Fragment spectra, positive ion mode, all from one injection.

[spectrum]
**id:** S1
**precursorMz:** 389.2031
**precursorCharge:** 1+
* (149.0235,100) <C8H5O3+>
* (74.0607,52) <C3H8NO+>
* (130.0500,52) <C5H8NO3+>
* (147.0765,46) <C5H11N2O3+>
* (355.1614,41) <C15H23N4O6+ (loss of CH6O)>
* (84.0450,33) <C4H6NO+>
* (248.1242,29) <C9H18N3O5+>
* (313.1515,17) <C13H21N4O5+ (loss of C3H8O2)>
* (170.0450,11) <C7H8NO4+>
* (167.0345,10) <C8H7O4+>
* (167.0817,10) <C8H11N2O2+>
* (101.0715,9) <C4H9N2O+>
* (139.0869,8) <C7H11N2O+>
* (71.0862,8) <C5H11+>
Likely formula C16H28N4O7 ([M+H]+, ion C16H29N4O7+). RT = 3.2 min

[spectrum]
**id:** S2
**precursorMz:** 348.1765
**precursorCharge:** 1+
* (203.1027,100) <C8H15N2O4+>
* (231.0978,96) <C9H15N2O5+>
* (86.0970,96) <C5H12N+>
* (74.0608,86) <C3H8NO+>
* (140.0707,72) <C7H10NO2+>
* (84.0450,56) <C4H6NO+>
* (72.0815,40) <C4H10N+>
* (102.0552,37) <C4H8NO2+>
* (148.0604,36) <C5H10NO4+>
* (118.0864,34) <C5H12NO2+>
* (70.0659,33) <C4H8N+>
* (235.0925,32) <C8H15N2O6+>
* (168.0657,30) <C8H10NO3+>
* (173.1284,24) <C8H17N2O2+>
Likely formula C14H25N3O7 ([M+H]+, ion C14H26N3O7+). RT = 3.3 min

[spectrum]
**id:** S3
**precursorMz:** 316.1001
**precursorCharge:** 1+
* (316.1004,100) <precursor>
* (226.0687,20) <C8H13NNaO5+ (loss of C3H6O3)>
* (244.0793,18) <C8H15NNaO6+ (loss of C3H4O2)>
* (208.0587,5) <C8H11NNaO4+>
* (70.0658,5)
* (298.0883,3)
* (84.0451,3) <C4H6NO+>
* (148.0373,3) <C6H7NNaO2+>
* (113.0213,2) <C3H6NaO3+>
* (86.0972,2)
* (84.0813,2)
* (129.1026,2)
* (183.1498,1)
* (226.0905,1)
C11H19NO8, [M+Na]+: N-Acetylmuramic Acid or an isomer (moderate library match). CC(=O)NC1C(O)OC(CO)C(O)C1OC(C)C(=O)O. Compound class: Organooxygen compounds. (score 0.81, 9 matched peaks). RT = 2.6 min

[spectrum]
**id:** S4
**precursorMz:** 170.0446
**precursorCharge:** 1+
* (102.0554,100)
* (84.0450,58) <C4H6NO+ (loss of C3H2O3)>
* (126.0551,47) <C6H8NO2+ (loss of CO2)>
* (126.0916,41)
* (130.0500,40)
* (154.0863,37)
* (124.0759,24)
* (82.0294,22) <C4H4NO+ (loss of C3H4O3)>
* (71.0499,21) <C4H7O+ (loss of C3HNO3)>
* (126.1278,20)
* (70.0660,20) <C4H8N+ (loss of C3O4)>
* (98.0605,18) <C5H8NO+ (loss of C2O3)>
* (108.0814,17)
* (136.0759,16)
The ion is C7H8NO4+. RT = 2.9 min

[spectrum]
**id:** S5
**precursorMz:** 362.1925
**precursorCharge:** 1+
* (187.1441,100) <C9H19N2O2+>
* (86.0970,51) <C5H12N+>
* (215.1391,39) <C10H19N2O3+>
* (101.0714,18) <C4H9N2O+>
* (74.0607,18) <C3H8NO+>
* (84.0450,17) <C4H6NO+>
* (120.0658,16) <C4H10NO3+>
* (197.1283,13) <C10H17N2O2+>
* (142.1227,11) <C8H16NO+>
* (102.0554,10) <C4H8NO2+>
* (148.0604,8) <C5H10NO4+>
* (129.0660,6) <C5H9N2O2+>
* (143.1176,6) <C7H15N2O+>
* (130.0508,4)
Likely formula C15H27N3O7 ([M+H]+, ion C15H28N3O7+). Likely class: Polypeptides. RT = 3.3 min.
Candidates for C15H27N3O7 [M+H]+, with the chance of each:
Leu-Thr-Glu, CC(C)CC(N)C(=O)NC(C(=O)NC(CCC(=O)O)C(=O)O)C(C)O (0.12)
Ile-Thr-Glu, CCC(C)C(N)C(=O)NC(C(=O)NC(CCC(=O)O)C(=O)O)C(C)O (0.09)
other (0.79)

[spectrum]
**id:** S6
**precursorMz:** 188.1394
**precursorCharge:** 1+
* (128.0708,100) <C6H10NO2+ (loss of C2H8N2)>
* (71.0499,31) <C4H7O+>
* (132.1132,15) <C5H14N3O+ (loss of C3H4O)>
* (90.0555,13) <C3H8NO2+ (loss of C5H10N2)>
* (100.0761,8) <C5H10NO+ (loss of C3H8N2O)>
* (188.1399,8) <precursor>
* (170.0812,8)
* (72.0451,7) <C3H6NO+>
* (73.0655,6) <C4H9O+>
* (142.1227,6)
* (115.0869,5) <C5H11N2O+ (loss of C3H7NO)>
* (142.0863,5) <C7H12NO2+ (loss of CH6N2)>
* (160.0968,5)
* (124.0758,4)
The ion is C8H18N3O2+. RT = 3.4 min

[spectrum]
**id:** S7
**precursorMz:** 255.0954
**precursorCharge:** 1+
* (255.0958,100) <precursor>
* (142.0476,44) <C4H9NNaO3+>
* (154.0476,22) <C5H9NNaO3+>
* (196.1164,22)
* (237.1351,16)
* (195.1121,9)
* (193.0954,6) <C8H14N2NaO2+ (loss of CH2O3)>
* (237.0845,6) <C9H14N2NaO4+ (loss of H2O)>
* (139.0978,5)
* (181.1086,4)
* (168.1213,4)
* (123.0555,4) <C6H7N2O+>
* (199.1185,4)
* (70.0657,4) <C4H8N+>
Likely formula C9H16N2O5 ([M+Na]+, ion C9H16N2NaO5+). Another ion of the same compound would help confirm this. RT = 3.0 min

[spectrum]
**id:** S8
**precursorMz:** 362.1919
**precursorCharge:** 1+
* (187.1442,100) <C9H19N2O2+>
* (86.0970,58) <C5H12N+>
* (215.1391,41) <C10H19N2O3+>
* (148.0604,19) <C5H10NO4+>
* (74.0607,19) <C3H8NO+>
* (101.0715,19) <C4H9N2O+>
* (142.1227,13) <C8H16NO+>
* (84.0450,12) <C4H6NO+>
* (102.0554,10) <C4H8NO2+>
* (249.1079,8) <C9H17N2O6+>
* (130.0501,7) <C5H8NO3+>
* (120.0658,7) <C4H10NO3+>
* (197.1284,6) <C10H17N2O2+>
* (72.0814,5) <C4H10N+>
Likely formula C15H27N3O7 ([M+H]+, ion C15H28N3O7+). Likely class: Polypeptides. RT = 3.8 min.
Candidates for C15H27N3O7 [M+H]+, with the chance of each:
Leu-Thr-Glu, CC(C)CC(N)C(=O)NC(C(=O)NC(CCC(=O)O)C(=O)O)C(C)O (0.12)
Ile-Thr-Glu, CCC(C)C(N)C(=O)NC(C(=O)NC(CCC(=O)O)C(=O)O)C(C)O (0.09)
other (0.79)

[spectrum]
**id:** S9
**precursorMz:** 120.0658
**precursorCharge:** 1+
* (74.0607,100) <C3H8NO+ (loss of CH2O2)>
* (102.0554,28) <C4H8NO2+ (loss of H2O)>
* (103.0547,13)
* (92.0500,7)
* (120.0672,6) <precursor>
* (84.0450,4) <C4H6NO+ (loss of 2 H2O)>
* (79.0219,4)
* (93.0704,3)
The ion is C4H10NO3+. May be an in-source fragment. RT = 2.7 min

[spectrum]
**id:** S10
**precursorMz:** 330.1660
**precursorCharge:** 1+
* (86.0971,100) <C5H12N+>
* (72.0815,98) <C4H10N+>
* (84.0451,44) <C4H6NO+>
* (70.0659,36) <C4H8N+>
* (199.0715,34) <C8H11N2O4+>
* (213.0871,25) <C9H13N2O4+>
* (229.1190,24) <C10H17N2O4+>
* (102.0555,19) <C4H8NO2+>
* (197.1291,19) <C10H17N2O2+>
* (130.0502,17) <C5H8NO3+>
* (106.0503,17) <C3H8NO3+>
* (330.1676,16) <precursor>
* (284.9625,16)
* (129.0664,14) <C5H9N2O2+>
The ion is C14H24N3O6+. RT = 2.3 min.
Candidates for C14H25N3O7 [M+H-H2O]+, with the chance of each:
Leu-Glu-Ser, CC(C)CC(N)C(=O)NC(CCC(=O)O)C(=O)NC(CO)C(=O)O (0.05)
Ile-Glu-Ser, CCC(C)C(N)C(=O)NC(CCC(=O)O)C(=O)NC(CO)C(=O)O (0.05)
other (0.90)

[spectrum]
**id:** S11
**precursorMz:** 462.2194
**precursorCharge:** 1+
* (86.0970,100) <C5H12N+>
* (133.0609,61) <C4H9N2O3+>
* (234.1085,39) <C8H16N3O5+>
* (74.0607,28) <C3H8NO+>
* (217.0820,25) <C8H13N2O5+>
* (229.1183,23) <C10H17N2O4+>
* (331.1251,16) <C12H19N4O7+>
* (87.0559,15) <C3H7N2O+>
* (199.0714,14) <C8H11N2O4+>
* (216.0978,14) <C8H14N3O4+>
* (330.1661,13) <C14H24N3O6+>
* (462.2183,12) <precursor>
* (171.0765,11) <C7H11N2O3+>
* (144.0655,10) <C6H10NO3+>
Likely formula C18H31N5O9 ([M+H]+, ion C18H32N5O9+). Likely class: Polypeptides. RT = 2.2 min.
Candidates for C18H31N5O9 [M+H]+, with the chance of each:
CC(C)CC(N)C(=O)NC(CC(=O)O)C(=O)NC(C(=O)NC(CC(N)=O)C(=O)O)C(C)O (in silico) (0.13)
CCC(C)C(N)C(=O)NC(CC(=O)O)C(=O)NC(C(=O)NC(CC(N)=O)C(=O)O)C(C)O (in silico) (0.03)
other (0.84)

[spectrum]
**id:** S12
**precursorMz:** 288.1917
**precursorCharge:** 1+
* (72.0814,100) <C4H10N+>
* (171.1492,53) <C9H19N2O+>
* (199.1441,23) <C10H19N2O2+ (loss of C3H7NO2)>
* (189.1234,9) <C8H17N2O3+ (loss of C5H9NO)>
Likely formula C13H25N3O4 ([M+H]+, ion C13H26N3O4+). Likely class: Polypeptides. RT = 3.0 min.
Candidates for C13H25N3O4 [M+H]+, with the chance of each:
Val-Val-Ala, CC(NC(=O)C(NC(=O)C(N)C(C)C)C(C)C)C(=O)O (0.27)
Val-Ala-Val, CC(NC(=O)C(N)C(C)C)C(=O)NC(C(=O)O)C(C)C (0.07)
other (0.66)

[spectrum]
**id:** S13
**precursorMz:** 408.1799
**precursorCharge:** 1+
* (86.0970,100) <C5H12N+>
* (180.1019,91) <C10H14NO2+>
* (295.0959,43) <C10H19N2O6S+>
* (261.1267,40) <C11H21N2O3S+>
* (231.0976,38) <C9H15N2O5+>
* (408.1813,24) <precursor>
* (84.0450,19) <C4H6NO+>
* (344.1815,17) <C15H26N3O6+ (loss of CH4OS)>
* (185.0558,15) <C7H9N2O4+>
* (169.1336,13) <C9H17N2O+>
* (130.0500,12) <C5H8NO3+>
* (74.0608,10) <C3H8NO+>
* (197.1282,8) <C10H17N2O2+>
* (244.1000,8) <C11H18NO3S+>
Likely formula C16H29N3O7S ([M+H]+, ion C16H30N3O7S+). Likely class: Polypeptides. RT = 3.7 min

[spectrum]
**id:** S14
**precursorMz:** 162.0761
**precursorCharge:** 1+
* (102.0554,100) <C4H8NO2+ (loss of C2H4O2)>
* (144.0656,84) <C6H10NO3+ (loss of H2O)>
* (86.0606,78) <C4H8NO+ (loss of C2H4O3)>
* (116.0709,72) <C5H10NO2+ (loss of CH2O2)>
* (88.0399,68) <C3H6NO2+ (loss of C3H6O2)>
* (162.0764,63) <precursor>
* (82.0658,62) <C5H8N+ (loss of CH4O4)>
* (87.0447,51) <C4H7O2+ (loss of C2H5NO2)>
* (84.0450,31) <C4H6NO+ (loss of C2H6O3)>
* (74.0607,30) <C3H8NO+ (loss of C3H4O3)>
* (98.0605,25) <C5H8NO+ (loss of CH2O2 + H2O)>
* (126.0551,24) <C6H8NO2+ (loss of 2 H2O)>
* (120.0810,17)
* (100.0398,17) <C4H6NO2+ (loss of C2H6O2)>
The ion is C6H12NO4+. RT = 2.7 min

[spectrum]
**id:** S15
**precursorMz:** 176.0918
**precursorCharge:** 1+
* (130.0865,100) <C6H12NO2+ (loss of CH2O2)>
* (70.0658,96) <C4H8N+>
* (71.0499,77) <C4H7O+>
* (88.0763,59) <C4H10NO+ (loss of C3H4O3)>
* (86.0606,57) <C4H8NO+ (loss of C3H6O3)>
* (134.0813,54) <C5H12NO3+ (loss of C2H2O)>
* (102.0554,32) <C4H8NO2+ (loss of C3H6O2)>
* (74.0607,27) <C3H8NO+>
* (116.0709,22) <C5H10NO2+ (loss of C2H4O2)>
* (158.0812,19) <C7H12NO3+ (loss of H2O)>
* (130.0657,13)
* (176.0921,12) <precursor>
* (98.0605,11) <C5H8NO+ (loss of C2H6O3)>
* (117.0550,11) <C5H9O3+ (loss of C2H5NO)>
Likely formula C7H13NO4 ([M+H]+, ion C7H14NO4+). RT = 2.8 min.
Candidates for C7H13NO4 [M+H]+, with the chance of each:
5-acetamido-2-hydroxypentanoic acid, CC(=O)NCCCC(O)C(=O)O (0.11)
2-acetamido-5-hydroxypentanoic acid, CC(=O)NC(CCCO)C(=O)O (in silico) (0.07)
other (0.82)

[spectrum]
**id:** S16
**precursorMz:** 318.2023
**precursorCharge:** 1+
* (72.0815,100) <C4H10N+>
* (171.1492,50) <C9H19N2O+>
* (86.0970,40) <C5H12N+>
* (205.0820,28) <C7H13N2O5+>
* (199.1443,23) <C10H19N2O2+>
* (173.0921,11) <C7H13N2O3+>
* (102.0554,10) <C4H8NO2+>
* (159.0765,10) <C6H11N2O3+>
* (229.1185,7) <C10H17N2O4+ (loss of C4H11NO)>
* (90.0555,7) <C3H8NO2+>
* (201.0871,7) <C8H13N2O4+>
* (84.0450,5) <C4H6NO+>
* (201.1236,5) <C9H17N2O3+>
* (197.1286,5) <C10H17N2O2+>
Likely formula C14H27N3O5 ([M+H]+, ion C14H28N3O5+). RT = 3.1 min

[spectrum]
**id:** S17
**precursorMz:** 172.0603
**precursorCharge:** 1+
* (130.0501,100) <C5H8NO3+ (loss of C2H2O)>
* (84.0450,88) <C4H6NO+ (loss of C3H4O3)>
* (102.0554,75) <C4H8NO2+ (loss of C3H2O2)>
* (126.0551,28) <C6H8NO2+ (loss of CH2O2)>
* (126.1279,25)
* (126.0915,24)
* (112.0760,18)
* (70.0659,12) <C4H8N+>
* (84.0814,12) <C5H10N+ (loss of C2O4)>
* (154.0865,11)
* (130.0864,11)
* (98.0604,11) <C5H8NO+ (loss of C2H2O3)>
* (172.0606,10) <precursor>
* (126.0374,8)
The ion is C7H10NO4+. Likely class: Carboxylic acids and derivatives. RT = 2.3 min

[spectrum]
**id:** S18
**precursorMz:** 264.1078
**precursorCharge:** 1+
* (102.0554,100) <C4H8NO2+>
* (85.0290,23) <C4H5O2+>
* (264.1074,18) <precursor>
* (97.0289,8) <C5H5O2+>
* (144.0655,7) <C6H10NO3+>
* (127.0391,6) <C6H7O3+>
* (145.0497,4) <C6H9O4+>
* (81.0341,3)
* (84.0450,3)
* (109.0286,3)
* (99.0447,3)
* (87.0447,2)
* (74.0607,2)
Likely formula C10H17NO7 ([M+H]+, ion C10H18NO7+). RT = 3.1 min.
Candidates, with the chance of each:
O-(alpha-mannosyl)-threonine, CC(OC1OC(CO)C(O)C(O)C1O)C(N)C(=O)O as [M+H-H2O]+ (0.05)
O=C1NCCC1OC1OC(CO)C(O)C(O)C1O as [M+H]+ (in silico) (0.05)
other (0.90)

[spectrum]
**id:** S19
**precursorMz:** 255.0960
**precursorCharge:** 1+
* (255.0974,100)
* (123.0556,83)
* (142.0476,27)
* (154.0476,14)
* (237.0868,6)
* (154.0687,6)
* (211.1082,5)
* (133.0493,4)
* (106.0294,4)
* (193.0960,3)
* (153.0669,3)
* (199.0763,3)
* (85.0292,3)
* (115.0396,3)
Unknown. RT = 2.6 min

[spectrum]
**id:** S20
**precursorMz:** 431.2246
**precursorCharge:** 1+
* (200.1395,100) <C9H18N3O2+>
* (86.0971,92) <C5H12N+>
* (204.0980,49) <C7H14N3O4+>
* (155.1181,41) <C8H15N2O+>
* (228.1349,40) <C10H18N3O3+>
* (130.0502,32) <C5H8NO3+>
* (170.0448,29) <C7H8NO4+>
* (141.1022,27) <C7H13N2O+>
* (187.0714,26) <C7H11N2O4+>
* (183.1133,22) <C9H15N2O2+>
* (147.0767,19) <C5H11N2O3+>
* (84.0451,12) <C4H6NO+>
* (70.0658,9) <C4H8N+>
* (211.1077,9) <C10H15N2O3+>
Likely formula C17H30N6O7 ([M+H]+, ion C17H31N6O7+). Likely class: Polypeptides. RT = 3.2 min.
Candidates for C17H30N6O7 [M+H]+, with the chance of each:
CC(C)CC(NC(=O)C(N)CC(N)=O)C(=O)NC(CCC(N)=O)C(=O)NCC(=O)O (0.09)
CCC(C)C(NC(=O)C(N)CC(N)=O)C(=O)NC(CCC(N)=O)C(=O)NCC(=O)O (in silico) (0.05)
other (0.86)

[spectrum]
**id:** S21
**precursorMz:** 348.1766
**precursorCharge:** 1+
* (187.1442,100) <C9H19N2O2+>
* (86.0970,94) <C5H12N+>
* (74.0607,42) <C3H8NO+>
* (215.1391,39) <C10H19N2O3+>
* (235.0923,21) <C8H15N2O6+>
* (142.1229,20) <C8H16NO+>
* (84.0451,18) <C4H6NO+>
* (101.0714,17) <C4H9N2O+>
* (130.0498,11) <C5H8NO3+>
* (72.0815,11) <C4H10N+>
* (136.0621,8)
* (217.0818,7) <C8H13N2O5+>
* (116.0708,6) <C5H10NO2+>
* (70.0658,6) <C4H8N+>
Likely formula C14H25N3O7 ([M+H]+, ion C14H26N3O7+). Likely class: Polypeptides. RT = 2.8 min.
Candidates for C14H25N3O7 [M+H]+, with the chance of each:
Ile-Thr-Asp, CCC(C)C(N)C(=O)NC(C(=O)NC(CC(=O)O)C(=O)O)C(C)O (0.10)
Leu-Thr-Asp, CC(C)CC(N)C(=O)NC(C(=O)NC(CC(=O)O)C(=O)O)C(C)O (0.07)
other (0.83)

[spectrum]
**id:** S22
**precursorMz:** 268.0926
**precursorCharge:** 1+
* (197.0558,100) <C8H9N2O4+ (loss of C3H5NO)>
* (268.0927,20) <precursor>
* (250.0824,11) <C11H12N3O4+ (loss of H2O)>
* (208.0717,10) <C9H10N3O3+ (loss of C2H4O2)>
* (136.0620,10)
* (196.0719,6) <C8H10N3O3+ (loss of C3H4O2)>
* (178.0610,3)
Tentative composition C11H14N3O5+. RT = 2.7 min

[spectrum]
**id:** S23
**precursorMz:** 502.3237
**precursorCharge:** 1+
* (86.0969,100) <C5H12N+>
* (129.1025,30) <C6H13N2O+>
* (87.1003,25)
* (84.0814,23) <C5H10N+>
* (258.1448,17) <C11H20N3O4+>
* (259.1486,17) <C20H19+>
* (130.0866,15) <C6H12NO2+>
* (200.1844,15)
* (147.1127,14) <C6H15N2O2+>
* (199.1806,14) <C11H23N2O+>
* (84.0451,14) <C4H6NO+>
* (130.1059,11)
* (227.1749,10)
* (277.1575,9)
Likely formula C23H43N5O7 ([M+H]+, ion C23H44N5O7+). Likely class: Polypeptides. RT = 3.3 min.
Candidates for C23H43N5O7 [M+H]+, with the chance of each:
CC(C)CC(N)C(=O)NC(CC(C)C)C(=O)NC(CCC(=O)O)C(=O)NC(CCCCN)C(=O)O (in silico) (0.05)
CCC(C)C(NC(=O)C(N)CC(C)C)C(=O)NC(CCC(=O)O)C(=O)NC(CCCCN)C(=O)O (in silico) (0.05)
other (0.90)

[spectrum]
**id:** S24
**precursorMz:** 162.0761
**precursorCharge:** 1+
* (102.0554,100) <C4H8NO2+ (loss of C2H4O2)>
* (144.0656,57) <C6H10NO3+ (loss of H2O)>
* (162.0764,49) <precursor>
* (84.0450,29) <C4H6NO+ (loss of C2H6O3)>
* (74.0608,27) <C3H8NO+ (loss of C3H4O3)>
* (100.0398,16) <C4H6NO2+ (loss of C2H6O2)>
* (88.0400,12) <C3H6NO2+ (loss of C3H6O2)>
* (120.0810,11)
* (82.0658,11) <C5H8N+ (loss of CH4O4)>
* (86.0607,11) <C4H8NO+ (loss of C2H4O3)>
* (126.0552,10) <C6H8NO2+ (loss of 2 H2O)>
* (116.0709,10) <C5H10NO2+ (loss of CH2O2)>
* (82.0294,10) <C4H4NO+ (loss of C2H8O3)>
* (96.0449,8) <C5H6NO+ (loss of CH6O3)>
Likely formula C6H11NO4 ([M+H]+, ion C6H12NO4+). RT = 3.1 min.
Candidates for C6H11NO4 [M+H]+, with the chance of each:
3-(2,3-dihydroxypropylamino)prop-2-enoic acid, O=C(O)C=CNCC(O)CO (0.28)
other (0.72)

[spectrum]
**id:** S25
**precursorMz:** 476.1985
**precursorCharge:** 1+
* (72.0815,100) <C4H10N+>
* (129.1026,36) <C6H13N2O+>
* (315.1667,36)
* (86.0971,21) <C5H12N+>
* (297.1553,20) <C12H25O8+>
* (84.0451,20) <C4H6NO+>
* (343.1624,17) <C14H23N4O6+>
* (187.0716,17) <C7H11N2O4+>
* (244.0927,15) <C9H14N3O5+>
* (141.0661,15) <C6H9N2O2+>
* (476.2042,11) <precursor>
* (279.1450,11)
* (102.0553,11) <C4H8NO2+>
* (98.0969,11) <C6H12N+>
Likely formula C18H29N5O10 ([M+H]+, ion C18H30N5O10+). RT = 2.6 min

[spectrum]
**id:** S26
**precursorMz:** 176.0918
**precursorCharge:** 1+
* (86.0606,100) <C4H8NO+ (loss of C3H6O3)>
* (130.0864,21) <C6H12NO2+ (loss of CH2O2)>
* (70.0659,21) <C4H8N+>
* (71.0499,19) <C4H7O+>
* (88.0762,12) <C4H10NO+ (loss of C3H4O3)>
* (140.0707,9) <C7H10NO2+ (loss of 2 H2O)>
* (134.0813,9) <C5H12NO3+ (loss of C2H2O)>
* (87.0446,7) <C4H7O2+ (loss of C3H7NO2)>
* (130.1228,7)
* (104.0710,5) <C4H10NO2+ (loss of C3H4O2)>
* (73.0291,4) <C3H5O2+>
* (158.0814,4) <C7H12NO3+ (loss of H2O)>
* (116.0709,3)
* (176.0917,3) <precursor>
Likely formula C7H13NO4 ([M+H]+, ion C7H14NO4+). Likely class: Carboxylic acids and derivatives. RT = 2.4 min.
Candidates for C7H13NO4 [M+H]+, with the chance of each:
4-(3-hydroxypropanoylamino)butanoic acid, O=C(O)CCCNC(=O)CCO (0.35)
CC(O)C(=O)NCCCC(=O)O (in silico) (0.06)
other (0.59)

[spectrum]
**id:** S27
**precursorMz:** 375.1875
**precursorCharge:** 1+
* (200.1395,100) <C9H18N3O2+>
* (86.0970,95) <C5H12N+>
* (155.1180,35) <C8H15N2O+>
* (141.1023,24) <C7H13N2O+>
* (228.1344,23) <C10H18N3O3+>
* (183.1129,19) <C9H15N2O2+>
* (84.0451,10) <C4H6NO+>
* (148.0605,10) <C5H10NO4+>
* (201.1234,10) <C9H17N2O3+>
* (130.0500,9) <C5H8NO3+>
* (87.0559,9) <C3H7N2O+>
* (98.0241,5) <C4H4NO2+>
* (102.0554,5) <C4H8NO2+>
* (138.0915,5) <C8H12NO+>
Likely formula C15H26N4O7 ([M+H]+, ion C15H27N4O7+). RT = 3.2 min

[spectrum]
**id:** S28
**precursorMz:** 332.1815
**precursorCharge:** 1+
* (72.0815,100) <C4H10N+>
* (171.1493,49) <C9H19N2O+>
* (199.1443,20) <C10H19N2O2+>
* (233.1133,6) <C9H17N2O5+ (loss of C5H9NO)>
* (70.0659,2)
* (84.0450,2)
Likely formula C14H25N3O6 ([M+H]+, ion C14H26N3O6+). Likely class: Polypeptides. RT = 2.4 min.
Candidates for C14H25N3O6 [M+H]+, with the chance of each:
Val-Val-Asp, CC(C)C(N)C(=O)NC(C(=O)NC(CC(=O)O)C(=O)O)C(C)C (0.48)
other (0.52)

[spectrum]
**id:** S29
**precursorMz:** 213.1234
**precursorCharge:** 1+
* (84.0814,100) <C5H10N+>
* (70.0658,93) <C4H8N+>
* (167.1179,56) <C9H15N2O+ (loss of CH2O2)>
* (213.1230,46) <precursor>
* (116.0709,24) <C5H10NO2+ (loss of C5H7NO)>
* (82.0657,14) <C5H8N+>
* (149.1074,11) <C9H13N2+ (loss of CH2O2 + H2O)>
* (132.0809,7) <C9H10N+ (loss of CH7NO3)>
* (86.0970,4)
* (84.0451,3)
* (86.0605,3)
* (72.0815,3)
* (150.0914,2)
* (196.0968,2)
The ion is C10H17N2O3+. Likely class: Carboxylic acids and derivatives. RT = 2.4 min

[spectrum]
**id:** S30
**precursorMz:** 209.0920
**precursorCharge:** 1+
* (94.0656,100) <C6H8N+ from *c1ccccc1N>
* (146.0601,81) <C9H8NO+ (loss of CH5NO2)>
* (192.0655,46) <C10H10NO3+ (loss of NH3)>
* (174.0550,41) <C10H8NO2+ (loss of H2O + NH3)>
* (136.0758,41) <C8H10NO+ from *CC(=O)c1ccccc1N>
* (120.0446,30) <C7H6NO+ from *C(=O)c1ccccc1N>
* (150.0550,28) <C8H8NO2+ (loss of C2H5NO)>
* (118.0654,27) <C8H8N+ (loss of C2H5NO3)>
* (74.0243,16) <C2H4NO2+>
* (99.0081,14) <C4H3O3+>
* (209.0928,12) <precursor>
* (163.0865,10) <C9H11N2O+ (loss of CH2O2)>
* (132.0445,10) <C8H6NO+ (loss of C2H7NO2)>
* (104.0500,8) <C7H6N+>
[M+H]+ of Kynurenine (C10H12N2O3); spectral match. c1(N)ccccc1C(=O)CC(N)C(=O)O. Belongs to Organic oxygen compounds / Organooxygen compounds. RT = 3.7 min

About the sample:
Source: Streptomyces clavuligerus
Mass spectrometer: Q Exactive
Sample: medium: SY; extract: PBS; genotype: wild type
Data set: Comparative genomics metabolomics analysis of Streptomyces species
